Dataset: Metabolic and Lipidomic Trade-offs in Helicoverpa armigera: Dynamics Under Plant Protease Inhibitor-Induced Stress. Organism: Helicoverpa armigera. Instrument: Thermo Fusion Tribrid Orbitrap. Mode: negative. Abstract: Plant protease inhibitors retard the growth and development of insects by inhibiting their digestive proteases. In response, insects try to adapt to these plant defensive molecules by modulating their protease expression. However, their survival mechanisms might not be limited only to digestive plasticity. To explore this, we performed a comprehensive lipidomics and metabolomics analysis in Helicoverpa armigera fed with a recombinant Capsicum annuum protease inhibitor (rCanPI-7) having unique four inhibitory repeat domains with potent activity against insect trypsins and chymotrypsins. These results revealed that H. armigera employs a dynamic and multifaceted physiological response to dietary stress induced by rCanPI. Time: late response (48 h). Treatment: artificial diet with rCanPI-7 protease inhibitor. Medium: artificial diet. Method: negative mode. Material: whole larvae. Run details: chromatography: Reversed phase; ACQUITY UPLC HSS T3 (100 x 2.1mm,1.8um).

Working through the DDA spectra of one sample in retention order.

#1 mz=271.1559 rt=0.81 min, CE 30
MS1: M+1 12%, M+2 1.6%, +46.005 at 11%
{"msms": [[271.1565, 21, "C14H23O5- precursor"], [225.2224, 17], [139.1130, 23, "C9H15O-"], [126.9050, 31], [125.0972, 19, "C8H13O-"], [111.0450, 19, "C6H7O2-"], [109.0659, 36, "C7H9O-"], [89.0243, 30, "C3H5O3-"], [85.0293, 100, "C4H5O2-"], [83.0501, 38, "C5H7O-"]]}
Result: C14H23O5-; most likely C14H24O5 as [M-H]-. No structure assigned. Confidence 0.97.

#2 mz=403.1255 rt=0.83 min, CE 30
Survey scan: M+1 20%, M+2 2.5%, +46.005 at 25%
{"msms": [[385.2603, 2], [329.2332, 16], [311.2230, 5], [303.1813, 6], [293.2124, 4], [229.1445, 9], [211.1341, 5, "C12H19O3-"], [171.1025, 7, "C9H15O3-"], [157.1233, 3], [89.0243, 100, "C3H5O3-"]]}
Result: Ion formula C17H23O11-; adduct and structure open. Confidence 0.93.

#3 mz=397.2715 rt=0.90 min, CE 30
{"msms": [[397.2710, 34, "C21H37N2O5- precursor"], [335.2702, 18, "C20H35N2O2- loss of CH2O3"], [329.2333, 100, "C18H33O5- loss of C3H4N2"], [251.1263, 14], [233.1159, 36, "C9H17N2O5-"], [193.0845, 24], [171.1025, 11, "C9H15O3-"], [167.0347, 9, "C8H7O4-"], [145.0617, 38, "C5H9N2O3-"], [127.0512, 35, "C5H7N2O2-"]]}
Result: C21H37N2O5-; most likely C21H38N2O5 as [M-H]-. No structure assigned. Likely class: Carboxylic acids and derivatives. Confidence 0.92.
Possible structures for C21H38N2O5 [M-H]- (probability): CCCCCCCCC(=O)CCCCCCC(=O)NC(CCC(N)=O)C(=O)O (in silico) 4%; CCCCCCCC(=O)CCCCCCCC(=O)NC(CCC(N)=O)C(=O)O (in silico) 3%; CCCCCCC(=O)CCCCCCCCC(=O)NC(CCC(N)=O)C(=O)O (in silico) 3%; CCCCCC(=O)CCCCCCCCCC(=O)NC(CCC(N)=O)C(=O)O (in silico) 3%; something else 87%

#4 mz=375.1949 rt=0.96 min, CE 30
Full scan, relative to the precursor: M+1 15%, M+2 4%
{"msms": [[329.2335, 18], [293.2152, 1], [232.9382, 1], [229.1444, 2], [171.1018, 2], [154.0621, 3], [100.9329, 2], [96.9695, 13, "H2O4P-"], [96.9599, 3], [78.9589, 100, "O3P-"]]}
Result: C18H32O6P-; most likely C18H33O6P as [M-H]-. No structure assigned. Confidence 0.97.
Possible structures for C18H33O6P [M-H]- (probability): 2-phosphonooxyoctadeca-9,12-dienoic acid, CCCCCC=CCC=CCCCCCCC(OP(=O)(O)O)C(=O)O 8%; CCCCCC1OC1CC=CCCCCCCCC(=O)OP(=O)(O)O (in silico) 3%; O=C(O)CCCCCCCC=CCC=CCCCCCOP(=O)(O)O (in silico) 3%; something else 86%

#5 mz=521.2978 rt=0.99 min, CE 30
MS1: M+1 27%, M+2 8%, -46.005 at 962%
{"msms": [[404.6733, 2], [353.2585, 2], [313.2385, 100, "C18H33O4-"], [295.2277, 2], [201.1131, 2], [162.9926, 2], [157.9766, 2], [145.0125, 2], [110.9873, 2], [100.0961, 1]]}
Result: Ion formula C25H45O11-; adduct and structure open. Confidence 0.97.

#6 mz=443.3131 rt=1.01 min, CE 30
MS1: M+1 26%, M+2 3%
{"msms": [[443.3128, 100, "C23H43N2O6- precursor"], [425.3019, 11, "C23H41N2O5- loss of H2O"], [381.3122, 15, "C22H41N2O3- loss of CH2O3"], [379.2971, 9, "C22H39N2O3- loss of CH2O2 + H2O"], [237.1613, 5], [145.0618, 41, "C5H9N2O3-"], [128.0353, 9, "C5H6NO3-"], [127.0513, 57, "C5H7N2O2-"], [112.9851, 3], [109.0404, 3, "C5H5N2O-"]]}
Result: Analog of Gln-DCA (CC(CCC(=O)NC(CCC(N)=O)C(=O)O)C1CCC2C3CCC4CC(O)CCC4(C)C3CC(O)C12C); mass difference -76.0313, -C6H4. That gives C23H44N2O6 ([M-H]-). The scaffold is a hypothesis.

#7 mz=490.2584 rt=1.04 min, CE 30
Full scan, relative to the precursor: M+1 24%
{"msms": [[490.2575, 4, "C23H41NO8P- precursor"], [293.2122, 100, "C18H29O3-"], [275.2017, 1], [214.0486, 4], [196.0380, 3], [113.0967, 2]]}
Result: Ion formula C23H41NO8P-; adduct and structure open. Confidence 0.99.

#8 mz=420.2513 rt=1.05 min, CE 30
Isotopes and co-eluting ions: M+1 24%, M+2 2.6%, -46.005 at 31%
{"msms": [[374.2449, 100, "C21H32N3O3- loss of CH2O2"], [238.0143, 1]]}
Result: Ion formula C22H34N3O5-; adduct and structure open. Confidence 0.98.

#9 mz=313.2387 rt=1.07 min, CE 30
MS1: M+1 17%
{"msms": [[313.2386, 100, "C18H33O4- precursor"], [295.2285, 16, "C18H31O3- loss of H2O"], [277.2178, 7, "C18H29O2- loss of 2 H2O"], [213.1496, 8, "C12H21O3-"], [209.1546, 2], [201.1132, 3, "C10H17O4-"], [195.1391, 20, "C12H19O2-"], [183.1389, 3, "C11H19O2-"], [171.1026, 25, "C9H15O3-"], [157.0868, 3]]}
Result: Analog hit: FA 18:1;O3 | [M-H]- | delta -15.9949 | -O. Formula C18H34O4, [M-H]-. Most simply one oxygen fewer (a deoxy form), position undetermined. The formula is firmer than the structure.

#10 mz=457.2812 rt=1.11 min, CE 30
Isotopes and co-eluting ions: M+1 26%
{"msms": [[457.2811, 100, "C24H41O8- precursor"], [439.2704, 4, "C24H39O7- loss of H2O"], [295.2279, 53, "C18H31O3-"], [279.2334, 7, "C18H31O2-"], [277.2175, 10, "C18H29O2-"], [135.0658, 4, "C5H11O4-"], [119.0345, 5, "C4H7O4-"], [113.0239, 4, "C5H5O3-"], [101.0244, 14, "C4H5O3-"], [89.0244, 11, "C3H5O3-"]]}
Result: C24H41O8-; most likely C24H42O8 as [M-H]-. No structure assigned. Confidence 0.96.
Possible structures for C24H42O8 [M-H]- (probability): O=C(O)CCCCCCCC=CCC=CCCCCCOC1OC(CO)C(O)C(O)C1O 19%; CC(CCCC=CCC=CCCCCCCCC(=O)O)OC1OC(CO)C(O)C(O)C1O (in silico) 4%; CCCCCC(C=CC=CCCCCCCCC(=O)O)OC1OC(CO)C(O)C(O)C1O (in silico) 3%; something else 74%

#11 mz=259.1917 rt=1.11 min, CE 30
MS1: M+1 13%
{"msms": [[259.1917, 100, "C14H27O4- precursor"], [257.1765, 10], [241.1817, 17, "C14H25O3- loss of H2O"], [213.1861, 61, "C13H25O2- loss of CH2O2"], [197.1914, 6, "C13H25O- loss of CH2O3"], [195.1759, 11, "C13H23O- loss of CH2O2 + H2O"], [185.1555, 6, "C11H21O2- loss of C3H6O2"], [171.1388, 27, "C10H19O2- loss of C4H8O2"], [141.1284, 87, "C9H17O-"], [101.0607, 47, "C5H9O2-"]]}
Result: Ion formula C14H27O4-; adduct and structure open. Confidence 1.00.

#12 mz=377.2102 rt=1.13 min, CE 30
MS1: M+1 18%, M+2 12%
{"msms": [[377.2081, 1, "C18H34O6P- precursor"], [236.1057, 1], [96.9696, 4, "H2O4P-"], [78.9589, 100, "O3P-"]]}
Result: C18H34O6P-; most likely C18H35O6P as [M-H]-. No structure assigned. Confidence 0.99.
Possible structures for C18H35O6P [M-H]- (probability): phosphono (Z,12R)-12-hydroxyoctadec-9-enoate, CCCCCCC(O)CC=CCCCCCCCC(=O)OP(=O)(O)O 13%; 12-phosphonooxy-(9E)-octadecenoate, CCCCCCC(CC=CCCCCCCCC(=O)O)OP(=O)(O)O 8%; phosphono (Z)-octadec-9-eneperoxoate, CCCCCCCCC=CCCCCCCCC(=O)OOP(=O)(O)O 4%; O=C(O)CCCCCCCC=CCCCCCCCCOP(=O)(O)O (in silico) 3%; something else 72%

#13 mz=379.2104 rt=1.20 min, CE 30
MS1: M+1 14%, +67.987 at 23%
{"msms": [[333.2044, 8, "C18H30NaO4- loss of CH2O2"], [311.2227, 100, "C18H31O4- loss of CHNaO2"], [293.2129, 27, "C18H29O3- loss of CH3NaO3"], [233.1159, 9, "C12H18NaO3-"], [223.0954, 9, "C10H16NaO4-"], [201.1130, 13, "C10H17O4-"], [174.9558, 15], [171.1026, 20, "C9H15O3-"], [139.1124, 12, "C9H15O-"], [78.9587, 14]]}
Result: Ion formula C19H32NaO6-; adduct and structure open. This ion alone may not settle the call. Confidence 0.98.

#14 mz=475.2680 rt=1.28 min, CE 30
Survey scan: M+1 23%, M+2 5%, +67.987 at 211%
{"msms": [[475.2654, 76, "C25H40NaO7- precursor"], [429.2616, 10, "C24H38NaO5- loss of CH2O2"], [417.1817, 6], [407.2805, 100], [378.4624, 6], [295.2280, 5, "C18H31O3-"], [203.7715, 5], [193.2307, 5], [89.0243, 54, "C3H5O3-"], [78.9587, 6]]}
Result: Ion formula C25H40NaO7-; adduct and structure open. This ion alone may not settle the call. Confidence 0.97.

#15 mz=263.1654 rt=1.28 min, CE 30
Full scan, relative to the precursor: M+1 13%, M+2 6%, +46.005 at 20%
{"msms": [[263.1653, 100, "C16H23O3- precursor"], [245.1547, 4, "C16H21O2- loss of H2O"], [235.1700, 8, "C15H23O2- loss of CO"], [219.1752, 17, "C15H23O- loss of CO2"], [205.1608, 3, "C14H21O- loss of C2H2O2"], [205.1231, 3, "C13H17O2- loss of C3H6O"], [177.1878, 2], [162.1045, 5, "C11H14O-•"], [100.9743, 2], [89.9268, 2]]}
Result: C16H23O3-; most likely C16H24O3 as [M-H]-. No structure assigned. Confidence 0.93.
Possible structures for C16H24O3 [M-H]- (probability): 2-(3,5-ditert-butyl-4-hydroxyphenyl)acetic acid, CC(C)(C)c1cc(CC(=O)O)cc(C(C)(C)C)c1O 19%; something else 81%

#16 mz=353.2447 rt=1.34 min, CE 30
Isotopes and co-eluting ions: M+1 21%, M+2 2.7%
{"msms": [[353.2448, 39, "C19H33N2O4- precursor"], [335.2339, 5, "C19H31N2O3- loss of H2O"], [309.2556, 4, "C18H33N2O2- loss of CO2"], [291.2442, 90, "C18H31N2O- loss of CH2O3"], [224.2019, 20, "C14H26NO-"], [145.0617, 90, "C5H9N2O3-"], [128.0353, 14, "C5H6NO3-"], [127.0512, 100, "C5H7N2O2-"], [109.0407, 10, "C5H5N2O-"], [101.0716, 6, "C4H9N2O-"]]}
Result: Ion formula C19H33N2O4-; adduct and structure open. May be an in-source fragment. Confidence 1.00.

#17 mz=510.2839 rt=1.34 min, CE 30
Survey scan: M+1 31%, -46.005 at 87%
{"msms": [[450.2633, 7, "C21H41NO7P- loss of C2H4O2"], [408.6569, 2], [387.0655, 3], [374.1795, 2], [303.0063, 2], [295.2288, 8, "C18H31O3-"], [242.0797, 3], [225.1860, 100, "C14H25O2-"], [141.8690, 2], [111.1020, 2]]}
Result: Fragments are those of a lysophosphatidylcholine. Mass fits LPC 14:1, C22H44NO7P, as [M+HCOO]-.

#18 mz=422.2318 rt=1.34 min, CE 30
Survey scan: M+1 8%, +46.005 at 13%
{"msms": [[419.2903, 2], [354.2489, 2], [241.2993, 1], [225.1860, 100, "C14H25O2-"], [214.0483, 2], [196.0379, 2], [127.0510, 2]]}
Result: LPE 14:1, C19H38NO7P, [M-H]-; lysophosphatidylethanolamine by its class-specific fragments.

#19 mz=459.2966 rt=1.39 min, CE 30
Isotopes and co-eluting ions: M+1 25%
{"msms": [[459.2965, 100, "C24H43O8- precursor"], [441.2852, 4, "C24H41O7- loss of H2O"], [423.2857, 10], [297.2437, 15, "C18H33O3-"], [145.0615, 3], [127.0509, 2], [101.0241, 4, "C4H5O3-"], [100.9332, 1], [99.9253, 3], [89.0241, 2, "C3H5O3-"]]}
Result: C24H43O8-; most likely C24H44O8 as [M-H]-. No structure assigned. Confidence 0.97.
Possible structures for C24H44O8 [M-H]- (probability): 18-hydroxyoctadec-9-enoic acid 18-O-glucoside, O=C(O)CCCCCCCC=CCCCCCCCCOC1OC(CO)C(O)C(O)C1O 47%; 17-hydroxyoctadec-9-enoic acid 17-O-glucoside, CC(CCCCCCC=CCCCCCCCC(=O)O)OC1OC(CO)C(O)C(O)C1O 12%; CCCCCCC(CC=CCCCCCCCC(=O)O)OC1OC(CO)C(O)C(O)C1O (in silico) 3%; something else 38%

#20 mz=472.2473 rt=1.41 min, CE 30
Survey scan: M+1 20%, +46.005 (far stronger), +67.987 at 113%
{"msms": [[402.0378, 4], [352.1201, 5], [275.2019, 100, "C18H27O2-"], [231.2117, 12, "C17H27-"], [196.0381, 5, "C5H11NO5P-"], [164.9443, 4], [161.9893, 4], [86.9985, 4]]}
Result: Level 3: LPE 18:4 | C23H40NO7P | [M-H]-. The chain is known only by its carbons and double bonds.
